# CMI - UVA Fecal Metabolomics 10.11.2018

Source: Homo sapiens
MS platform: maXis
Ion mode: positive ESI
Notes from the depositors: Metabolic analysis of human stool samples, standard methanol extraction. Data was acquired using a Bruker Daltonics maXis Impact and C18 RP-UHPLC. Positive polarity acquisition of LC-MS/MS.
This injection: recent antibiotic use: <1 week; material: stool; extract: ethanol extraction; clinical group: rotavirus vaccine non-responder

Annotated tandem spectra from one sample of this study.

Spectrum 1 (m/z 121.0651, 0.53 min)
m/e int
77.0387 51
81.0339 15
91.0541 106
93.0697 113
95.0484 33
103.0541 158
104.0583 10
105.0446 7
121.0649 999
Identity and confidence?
The ion is C8H9O+. Estimated probability 1.00.
Annotated peaks: 77.0387 C6H5+ | 81.0339 C5H5O+ | 91.0541 C7H7+ | 93.0697 C7H9+ | 95.0484 C6H7O+ | 103.0541 C8H7+ | 121.0649 C8H9O+ (precursor)

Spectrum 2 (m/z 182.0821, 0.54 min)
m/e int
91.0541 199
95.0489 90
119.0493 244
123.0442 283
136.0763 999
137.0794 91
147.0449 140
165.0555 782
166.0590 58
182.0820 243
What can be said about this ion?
The ion is C9H12NO3+. Likely class: Carboxylic acids and derivatives. Estimated probability 1.00.
Annotated peaks: 91.0541 C7H7+ | 95.0489 C6H7O+ | 119.0493 C8H7O+ | 123.0442 C7H7O2+ | 136.0763 C8H10NO+ | 147.0449 C9H7O2+ | 165.0555 C9H9O3+ | 182.0820 C9H12NO3+ (precursor)

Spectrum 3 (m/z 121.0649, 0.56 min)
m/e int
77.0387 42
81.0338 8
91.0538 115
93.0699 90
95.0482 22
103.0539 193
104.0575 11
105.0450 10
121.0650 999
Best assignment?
The ion is C8H9O+. Estimated probability 1.00.
Annotated peaks: 77.0387 C6H5+ | 81.0338 C5H5O+ | 91.0538 C7H7+ | 93.0699 C7H9+ | 103.0539 C8H7+ | 121.0650 C8H9O+ (precursor)

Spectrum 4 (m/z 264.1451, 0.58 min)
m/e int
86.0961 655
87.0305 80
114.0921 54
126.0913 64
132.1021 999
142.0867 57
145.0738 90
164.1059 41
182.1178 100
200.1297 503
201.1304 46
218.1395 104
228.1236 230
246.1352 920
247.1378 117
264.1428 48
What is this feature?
Likely formula C11H21NO6 ([M+H]+, ion C11H22NO6+). Likely class: Carboxylic acids and derivatives. Estimated probability 0.95.
Annotated peaks: 86.0961 C5H12N+ | 114.0921 C6H12NO+ | 126.0913 C7H12NO+ | 132.1021 C6H14NO2+ | 142.0867 C7H12NO2+ | 182.1178 C10H16NO2+ | 218.1395 C10H20NO4+ | 228.1236 C11H18NO4+ | 264.1428 C11H22NO6+ (precursor)
Chance of each structure for C11H21NO6 [M+H]+: CC(C)CC(NCC(=O)C(O)C(O)CO)C(=O)O 0.08 | CC(C)CC(NC1OC(CO)C(O)C1O)C(=O)O (in silico) 0.03 | CC(C)CC(NC(=O)CC(O)C(O)CO)C(=O)O (in silico) 0.03 | none of these 0.86

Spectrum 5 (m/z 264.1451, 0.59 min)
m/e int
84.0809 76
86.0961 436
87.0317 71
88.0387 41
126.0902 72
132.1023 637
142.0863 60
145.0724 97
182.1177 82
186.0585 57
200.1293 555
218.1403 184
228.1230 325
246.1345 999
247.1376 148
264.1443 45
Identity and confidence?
Likely formula C11H21NO6 ([M+H]+, ion C11H22NO6+). Likely class: Carboxylic acids and derivatives. Estimated probability 0.94.
Annotated peaks: 84.0809 C5H10N+ | 86.0961 C5H12N+ | 88.0387 C3H6NO2+ | 132.1023 C6H14NO2+ | 142.0863 C7H12NO2+ | 182.1177 C10H16NO2+ | 200.1293 C10H18NO3+ | 228.1230 C11H18NO4+ | 246.1345 C11H20NO5+ | 264.1443 C11H22NO6+ (precursor)
Chance of each structure for C11H21NO6 [M+H]+: CC(C)CC(NCC(=O)C(O)C(O)CO)C(=O)O 0.08 | CC(C)CC(NC1OC(CO)C(O)C1O)C(=O)O (in silico) 0.03 | CC(C)CC(NC(=O)CC(O)C(O)CO)C(=O)O (in silico) 0.03 | none of these 0.86

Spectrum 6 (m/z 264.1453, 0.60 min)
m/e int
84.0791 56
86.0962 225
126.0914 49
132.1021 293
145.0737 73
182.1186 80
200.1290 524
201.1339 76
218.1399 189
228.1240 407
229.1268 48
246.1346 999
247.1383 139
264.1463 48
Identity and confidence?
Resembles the [M+H]+ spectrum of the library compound (CC(C)CC(NC(C=O)C(O)C(O)C(O)CO)C(=O)O, m/z 294.1547); the precursor differs by -CH2O. Ion C11H22NO6+, neutral C11H21NO6. The formula is firmer than the structure.
Annotated peaks: 86.0962 C5H12N+ | 132.1021 C6H14NO2+ | 182.1186 C10H16NO2+ | 200.1290 C10H18NO3+ | 218.1399 C10H20NO4+ | 228.1240 C11H18NO4+ | 246.1346 C11H20NO5+ | 264.1463 C11H22NO6+ (precursor)

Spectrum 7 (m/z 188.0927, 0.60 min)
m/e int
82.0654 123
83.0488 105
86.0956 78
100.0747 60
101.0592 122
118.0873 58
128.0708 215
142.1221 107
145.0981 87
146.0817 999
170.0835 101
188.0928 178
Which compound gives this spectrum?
The ion is C8H14NO4+. Estimated probability 1.00.
Annotated peaks: 82.0654 C5H8N+ | 83.0488 C5H7O+ | 86.0956 C5H12N+ | 101.0592 C5H9O2+ | 118.0873 C5H12NO2+ | 128.0708 C6H10NO2+ | 146.0817 C6H12NO3+ | 188.0928 C8H14NO4+ (precursor)

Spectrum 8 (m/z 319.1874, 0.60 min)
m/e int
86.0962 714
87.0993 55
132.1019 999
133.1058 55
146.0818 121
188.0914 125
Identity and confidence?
Likely formula C14H26N2O6 ([M+H]+, ion C14H27N2O6+). Likely class: Carboxylic acids and derivatives. Estimated probability 0.99.
Annotated peaks: 86.0962 C5H12N+ | 132.1019 C6H14NO2+ | 146.0818 C6H12NO3+ | 188.0914 C8H14NO4+

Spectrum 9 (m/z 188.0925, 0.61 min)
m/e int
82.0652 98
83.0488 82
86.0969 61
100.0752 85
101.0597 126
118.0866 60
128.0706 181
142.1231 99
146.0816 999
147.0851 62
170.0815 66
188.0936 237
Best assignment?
The ion is C8H14NO4+. Estimated probability 1.00.
Annotated peaks: 82.0652 C5H8N+ | 83.0488 C5H7O+ | 86.0969 C5H12N+ | 100.0752 C5H10NO+ | 101.0597 C5H9O2+ | 118.0866 C5H12NO2+ | 128.0706 C6H10NO2+ | 146.0816 C6H12NO3+ | 170.0815 C8H12NO3+ | 188.0936 C8H14NO4+ (precursor)

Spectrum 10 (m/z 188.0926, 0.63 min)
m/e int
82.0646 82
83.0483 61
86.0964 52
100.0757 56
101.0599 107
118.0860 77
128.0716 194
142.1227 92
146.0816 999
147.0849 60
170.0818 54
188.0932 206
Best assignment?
The ion is C8H14NO4+. Estimated probability 1.00.
Annotated peaks: 82.0646 C5H8N+ | 83.0483 C5H7O+ | 86.0964 C5H12N+ | 100.0757 C5H10NO+ | 101.0599 C5H9O2+ | 118.0860 C5H12NO2+ | 128.0716 C6H10NO2+ | 146.0816 C6H12NO3+ | 170.0818 C8H12NO3+ | 188.0932 C8H14NO4+ (precursor)

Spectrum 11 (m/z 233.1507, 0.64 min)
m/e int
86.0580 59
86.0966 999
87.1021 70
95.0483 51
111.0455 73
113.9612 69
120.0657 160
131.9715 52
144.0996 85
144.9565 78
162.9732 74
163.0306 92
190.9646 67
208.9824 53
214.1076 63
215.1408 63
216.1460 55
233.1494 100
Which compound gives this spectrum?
The ion is C10H21N2O4+. Likely class: Carboxylic acids and derivatives. Estimated probability 0.91.
Annotated peaks: 86.0966 C5H12N+ | 95.0483 C6H7O+ | 120.0657 C4H10NO3+ | 233.1494 C10H21N2O4+ (precursor)

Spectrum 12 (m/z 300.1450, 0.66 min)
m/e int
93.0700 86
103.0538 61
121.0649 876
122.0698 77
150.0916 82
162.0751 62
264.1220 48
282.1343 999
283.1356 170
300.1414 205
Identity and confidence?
Likely formula C14H21NO6 ([M+H]+, ion C14H22NO6+). Estimated probability 0.98.
Annotated peaks: 93.0700 C7H9+ | 103.0538 C8H7+ | 121.0649 C8H9O+ | 150.0916 C9H12NO+ | 282.1343 C14H20NO5+ | 300.1414 C14H22NO6+ (precursor)
Chance of each structure for C14H21NO6 [M+H]+: Oc1ccc(CCNCC2(O)OCC(O)C(O)C2O)cc1 (in silico) 0.06 | OCC1OC(O)(CNCCc2ccc(O)cc2)C(O)C1O (in silico) 0.05 | none of these 0.89

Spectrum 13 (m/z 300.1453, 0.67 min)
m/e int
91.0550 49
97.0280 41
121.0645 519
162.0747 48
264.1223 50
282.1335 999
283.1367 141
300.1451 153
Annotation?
Likely formula C14H21NO6 ([M+H]+, ion C14H22NO6+). Estimated probability 0.97.
Annotated peaks: 91.0550 C7H7+ | 97.0280 C5H5O2+ | 121.0645 C8H9O+ | 264.1223 C14H18NO4+ | 282.1335 C14H20NO5+ | 300.1451 C14H22NO6+ (precursor)
Chance of each structure for C14H21NO6 [M+H]+: Oc1ccc(CCNCC2(O)OCC(O)C(O)C2O)cc1 (in silico) 0.06 | OCC1OC(O)(CNCCc2ccc(O)cc2)C(O)C1O (in silico) 0.05 | none of these 0.89

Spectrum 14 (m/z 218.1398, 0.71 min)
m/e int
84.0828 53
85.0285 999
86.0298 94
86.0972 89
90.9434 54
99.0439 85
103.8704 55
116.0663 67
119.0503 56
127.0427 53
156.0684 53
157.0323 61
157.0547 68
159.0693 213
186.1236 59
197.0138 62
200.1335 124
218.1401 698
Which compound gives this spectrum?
The ion is C10H20NO4+. Estimated probability 0.99.
Annotated peaks: 85.0285 C4H5O2+ | 86.0972 C5H12N+ | 99.0439 C5H7O2+ | 119.0503 C8H7O+ | 218.1401 C10H20NO4+ (precursor)

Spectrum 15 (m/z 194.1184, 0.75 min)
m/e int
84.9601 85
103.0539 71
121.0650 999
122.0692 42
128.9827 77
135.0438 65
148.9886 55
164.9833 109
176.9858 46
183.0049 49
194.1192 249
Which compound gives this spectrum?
The ion is C11H16NO2+. Estimated probability 0.99.
Annotated peaks: 103.0539 C8H7+ | 121.0650 C8H9O+ | 135.0438 C8H7O2+ | 194.1192 C11H16NO2+ (precursor)

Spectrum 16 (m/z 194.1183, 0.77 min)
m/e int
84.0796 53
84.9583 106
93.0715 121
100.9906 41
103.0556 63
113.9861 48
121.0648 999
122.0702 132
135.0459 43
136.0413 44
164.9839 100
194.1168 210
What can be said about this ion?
The ion is C11H16NO2+. Estimated probability 1.00.
Annotated peaks: 121.0648 C8H9O+ | 194.1168 C11H16NO2+ (precursor)

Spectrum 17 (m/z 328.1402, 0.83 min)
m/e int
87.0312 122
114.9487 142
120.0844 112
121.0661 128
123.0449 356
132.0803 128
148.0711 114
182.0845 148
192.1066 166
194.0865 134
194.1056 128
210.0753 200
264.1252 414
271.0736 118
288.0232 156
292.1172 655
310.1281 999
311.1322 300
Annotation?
The ion is C15H22NO7+. Estimated probability 0.96.
Annotated peaks: 123.0449 C7H7O2+ | 132.0803 C9H10N+ | 292.1172 C15H18NO5+ | 310.1281 C15H20NO6+

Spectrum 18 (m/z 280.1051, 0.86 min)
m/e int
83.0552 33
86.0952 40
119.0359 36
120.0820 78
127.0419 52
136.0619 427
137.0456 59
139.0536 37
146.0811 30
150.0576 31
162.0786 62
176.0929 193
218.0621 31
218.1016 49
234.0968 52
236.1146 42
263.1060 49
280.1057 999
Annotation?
The ion is C11H14N5O4+. Likely class: Imidazopyrimidines. Estimated probability 1.00.
Annotated peaks: 119.0359 C5H3N4+ | 127.0419 C9H5N+• | 136.0619 C5H6N5+ | 137.0456 C5H5N4O+ | 236.1146 C10H14N5O2+ | 280.1057 C11H14N5O4+ (precursor)
Chance of each structure for C11H13N5O4 [M+H]+: decoyinine, C=C1OC(CO)(n2cnc3c(N)ncnc32)C(O)C1O 0.10 | Nc1ncnc2c1ncn2C1CC(C(=O)O)C(CO)O1 0.03 | none of these 0.87

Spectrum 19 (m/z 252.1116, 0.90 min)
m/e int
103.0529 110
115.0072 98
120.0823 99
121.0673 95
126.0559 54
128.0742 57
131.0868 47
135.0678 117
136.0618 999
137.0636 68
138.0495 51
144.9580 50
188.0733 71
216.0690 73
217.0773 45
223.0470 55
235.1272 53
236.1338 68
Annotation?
No annotation.

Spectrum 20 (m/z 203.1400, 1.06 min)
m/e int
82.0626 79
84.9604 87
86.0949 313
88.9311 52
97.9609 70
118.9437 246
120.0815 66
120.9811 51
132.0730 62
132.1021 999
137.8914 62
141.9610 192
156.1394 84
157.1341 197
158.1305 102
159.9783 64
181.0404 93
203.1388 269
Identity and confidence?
Likely formula C9H18N2O3 ([M+H]+, ion C9H19N2O3+). Likely class: Carboxylic acids and derivatives. Estimated probability 0.95.
Annotated peaks: 120.0815 C8H10N+ | 132.1021 C6H14NO2+ | 157.1341 C8H17N2O+ | 203.1388 C9H19N2O3+ (precursor)
Chance of each structure for C9H18N2O3 [M+H]+: Ala-Leu, CC(C)CC(NC(=O)C(C)N)C(=O)O 0.36 | Ala-Ile, CCC(C)C(NC(=O)C(C)N)C(=O)O 0.19 | none of these 0.45

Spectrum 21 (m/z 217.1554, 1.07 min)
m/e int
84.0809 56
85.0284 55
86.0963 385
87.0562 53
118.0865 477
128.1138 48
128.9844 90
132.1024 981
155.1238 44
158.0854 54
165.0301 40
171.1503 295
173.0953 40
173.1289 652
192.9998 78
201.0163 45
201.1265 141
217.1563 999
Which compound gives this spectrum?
Likely formula C10H20N2O3 ([M+H]+, ion C10H21N2O3+). Likely class: Carboxylic acids and derivatives. Estimated probability 0.95.
Annotated peaks: 84.0809 C5H10N+ | 85.0284 C4H5O2+ | 86.0963 C5H12N+ | 87.0562 C3H7N2O+ | 118.0865 C5H12NO2+ | 132.1024 C6H14NO2+ | 171.1503 C9H19N2O+ | 173.1289 C8H17N2O2+ | 217.1563 C10H21N2O3+ (precursor)

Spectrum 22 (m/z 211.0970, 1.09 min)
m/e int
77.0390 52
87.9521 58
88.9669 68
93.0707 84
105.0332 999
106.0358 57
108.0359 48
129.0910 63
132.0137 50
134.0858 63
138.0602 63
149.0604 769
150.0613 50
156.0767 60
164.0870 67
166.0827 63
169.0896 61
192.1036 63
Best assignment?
Likely formula C11H14O4 ([M+H]+, ion C11H15O4+). Likely class: Benzene and substituted derivatives. Estimated probability 0.98.
Annotated peaks: 77.0390 C6H5+ | 93.0707 C7H9+ | 105.0332 C7H5O+ | 129.0910 C7H13O2+ | 149.0604 C9H9O2+
Chance of each structure for C11H14O4 [M+H]+: 2-(2-Hydroxyethoxy)ethyl benzoate, O=C(OCCOCCO)c1ccccc1 0.39 | 2-(methoxymethoxy)ethyl benzoate, COCOCCOC(=O)c1ccccc1 0.27 | none of these 0.34

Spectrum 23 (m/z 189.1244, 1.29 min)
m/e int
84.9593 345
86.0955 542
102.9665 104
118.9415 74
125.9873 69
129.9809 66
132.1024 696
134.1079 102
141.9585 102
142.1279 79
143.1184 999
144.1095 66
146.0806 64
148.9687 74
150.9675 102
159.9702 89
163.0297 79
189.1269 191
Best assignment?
Likely formula C8H16N2O3 ([M+H]+, ion C8H17N2O3+). Likely class: Carboxylic acids and derivatives. Estimated probability 0.93.
Annotated peaks: 132.1024 C6H14NO2+ | 143.1184 C7H15N2O+ | 146.0806 C6H12NO3+
Chance of each structure for C8H16N2O3 [M+H]+: Gly-Leu, CC(C)CC(NC(=O)CN)C(=O)O 0.36 | Gly-Ile, CCC(C)C(NC(=O)CN)C(=O)O 0.08 | H-Gly-NLE-OH, CCCCC(NC(=O)CN)C(=O)O 0.03 | none of these 0.53

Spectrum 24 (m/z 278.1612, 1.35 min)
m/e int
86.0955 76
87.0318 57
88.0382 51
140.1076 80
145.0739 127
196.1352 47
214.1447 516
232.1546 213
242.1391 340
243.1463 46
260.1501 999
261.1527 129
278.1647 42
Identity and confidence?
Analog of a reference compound (CC(C)CC(NC(C=O)C(O)C(O)C(O)CO)C(=O)O); mass difference -15.9949, -O. So [M+H]+ of C12H23NO6. Treat the relationship as a lead only.
Annotated peaks: 140.1076 C8H14NO+ | 214.1447 C11H20NO3+ | 232.1546 C11H22NO4+ | 242.1391 C12H20NO4+ | 260.1501 C12H22NO5+

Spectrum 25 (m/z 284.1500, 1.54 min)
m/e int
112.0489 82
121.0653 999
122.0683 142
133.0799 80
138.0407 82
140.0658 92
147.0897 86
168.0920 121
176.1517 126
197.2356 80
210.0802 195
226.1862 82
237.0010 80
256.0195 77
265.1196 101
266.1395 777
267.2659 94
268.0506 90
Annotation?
The ion is C14H22NO5+. Estimated probability 0.90.
Annotated peaks: 121.0653 C8H9O+ | 138.0407 C3H8NO5+ | 266.1395 C14H20NO4+

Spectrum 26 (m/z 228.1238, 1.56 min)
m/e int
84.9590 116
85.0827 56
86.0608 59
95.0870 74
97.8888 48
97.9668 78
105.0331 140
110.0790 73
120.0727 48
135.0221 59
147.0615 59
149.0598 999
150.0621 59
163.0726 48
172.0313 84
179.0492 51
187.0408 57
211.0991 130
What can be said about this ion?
The ion is C11H18NO4+. Estimated probability 0.98.
Annotated peaks: 105.0331 C7H5O+ | 149.0598 C9H9O2+
Chance of each structure for C11H14O4 [M+NH4]+: 2-(2-Hydroxyethoxy)ethyl benzoate, O=C(OCCOCCO)c1ccccc1 0.39 | none of these 0.61

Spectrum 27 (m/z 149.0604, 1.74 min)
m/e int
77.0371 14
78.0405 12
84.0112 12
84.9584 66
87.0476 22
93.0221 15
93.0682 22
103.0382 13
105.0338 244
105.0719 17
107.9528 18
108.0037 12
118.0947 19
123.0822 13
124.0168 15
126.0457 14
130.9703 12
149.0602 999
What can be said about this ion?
Likely formula C9H8O2 ([M+H]+, ion C9H9O2+). Estimated probability 0.91.
Annotated peaks: 105.0338 C7H5O+ | 149.0602 C9H9O2+ (precursor)
Chance of each structure for C9H8O2 [M+H]+: Cinnamic acid, O=C(O)C=Cc1ccccc1 0.33 | Vinyl benzoate, C=COC(=O)c1ccccc1 0.09 | none of these 0.58

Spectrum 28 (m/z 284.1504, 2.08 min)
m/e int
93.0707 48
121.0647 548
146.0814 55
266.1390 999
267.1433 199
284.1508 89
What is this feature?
Likely formula C14H21NO5 ([M+H]+, ion C14H22NO5+). Estimated probability 0.91.
Annotated peaks: 93.0707 C7H9+ | 121.0647 C8H9O+ | 146.0814 C6H12NO3+ | 266.1390 C14H20NO4+ | 284.1508 C14H22NO5+ (precursor)

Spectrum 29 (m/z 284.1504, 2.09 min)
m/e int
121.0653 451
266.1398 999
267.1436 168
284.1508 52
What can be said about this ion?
Likely formula C14H21NO5 ([M+H]+, ion C14H22NO5+). Estimated probability 0.91.
Annotated peaks: 121.0653 C8H9O+ | 266.1398 C14H20NO4+ | 284.1508 C14H22NO5+ (precursor)
